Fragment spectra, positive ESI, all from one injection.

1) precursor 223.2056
very strong (70-100%):
125.0962 [C8H13O+ (C7H14 lost)], 141.1275 [C9H17O+ (C6H10 lost)], 223.2058 [precursor]
strong (30-70%):
81.0701 [C6H9+ (C9H18O lost)], 95.0856 [C7H11+ (C8H16O lost)]
medium (10-30%):
79.0545 [C6H7+ (C9H20O lost)], 83.0494 [C5H7O+ (C10H20 lost)], 83.0858 [C6H11+ (C9H16O lost)], 85.1014 [C6H13+ (C9H14O lost)], 93.0699 [C7H9+ (C8H18O lost)], 97.1013 [C7H13+ (C8H14O lost)], 107.0855 [C8H11+ (C7H16O lost)], 109.1012 [C8H13+ (C7H14O lost)], 113.0962 [C7H13O+ (C8H14 lost)], 121.1016, 123.1169 [C9H15+ (C6H12O lost)], 135.1171 [C10H15+ (C5H12O lost)], 153.1275 [C10H17O+ (C5H10 lost)], 205.1953 [C15H25+ (H2O lost)]
weak (0-10%):
97.0650 [C6H9O+ (C9H18 lost)], 111.0808 [C7H11O+ (C8H16 lost)], 149.1324 [C11H17+ (C4H10O lost)]
Call: Ion formula C15H27O+; adduct and structure open. Retention 10.5 min.

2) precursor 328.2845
very strong (70-100%):
251.2007 [C16H27O2+ (C3H11NO lost)]
strong (30-70%):
109.1014 [C8H13+], 125.0965 [C8H13O+]
medium (10-30%):
81.0703 [C6H9+], 83.0858 [C6H11+], 91.8894, 93.0701 [C7H9+], 95.0855 [C7H11+], 97.1012 [C7H13+], 110.1046, 121.1012, 135.1167 [C10H15+ (C9H23NO3 lost)], 139.0756 [C8H11O2+ (C11H27NO lost)], 155.1062 [C9H15O2+ (C10H23NO lost)], 205.1952, 233.1898 [C16H25O+ (C3H13NO2 lost)], 282.2805 [C18H36NO+ (CH2O2 lost)], 283.2270 [C17H31O3+ (C2H7N lost)]
weak (0-10%):
79.0545 [C6H7+], 97.0651 [C6H9O+], 107.0857 [C8H11+], 111.0807 [C7H11O+], 119.0858 [C9H11+], 120.0891, 127.1119 [C8H15O+], 128.1150, 133.1013 [C10H13+ (C9H25NO3 lost)], 137.0958 [C9H13O+ (C10H25NO2 lost)], 140.0790, 153.0916 [C9H13O2+ (C10H25NO lost)], 156.1106, 163.1116 [C11H15O+ (C8H23NO2 lost)], 170.1184 [C9H16NO2+ (C10H22O lost)], 215.1806 [C16H23+ (C3H15NO3 lost)], 247.2430 [C18H31+ (CH7NO3 lost)], 293.2455
Call: Ion formula C19H38NO3+; adduct and structure open. Retention 10.5 min.

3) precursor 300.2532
very strong (70-100%):
251.2008 [C16H27O2+ (CH7NO lost)]
strong (30-70%):
125.0962 [C8H13O+ (C9H21NO2 lost)]
medium (10-30%):
81.0701 [C6H9+], 95.0856 [C7H11+], 97.1013 [C7H13+], 109.1013 [C8H13+ (C9H21NO3 lost)], 121.1013, 135.1169 [C10H15+ (C7H19NO3 lost)], 205.1953 [C15H25+ (C2H9NO3 lost)], 215.1797 [C16H23+ (CH11NO3 lost)], 233.1902 [C16H25O+ (CH9NO2 lost)], 283.2270 [C17H31O3+ (NH3 lost)]
weak (0-10%):
79.0545 [C6H7+], 93.0700 [C7H9+], 107.0857 [C8H11+ (C9H23NO3 lost)], 123.1169 [C9H15+ (C8H19NO3 lost)], 133.1014 [C10H13+ (C7H21NO3 lost)], 149.0962 [C10H13O+ (C7H21NO2 lost)], 149.1326 [C11H17+ (C6H17NO3 lost)], 153.1274 [C10H17O+ (C7H17NO2 lost)], 191.1796 [C14H23+ (C3H11NO3 lost)], 223.2059 [C15H27O+ (C2H7NO2 lost)]
Call: Ion formula C17H34NO3+; adduct and structure open. Retention 10.5 min.

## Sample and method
Instrument: Q Exactive
Preparation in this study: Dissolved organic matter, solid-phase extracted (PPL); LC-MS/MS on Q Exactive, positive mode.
Study design: Dissolved organic matter samples were analysed by LC-MS/MS as part of an inter-laboratory comparison. Sample types appear to be A, M and mixtures of A with M at different proportions, with triplicate runs.
Material: dissolved organic matter
Method: Q Exactive, positive mode, MS2
Project: DOM Interlab-LCMS Lab1
Keywords: DOM, Interlab compariso
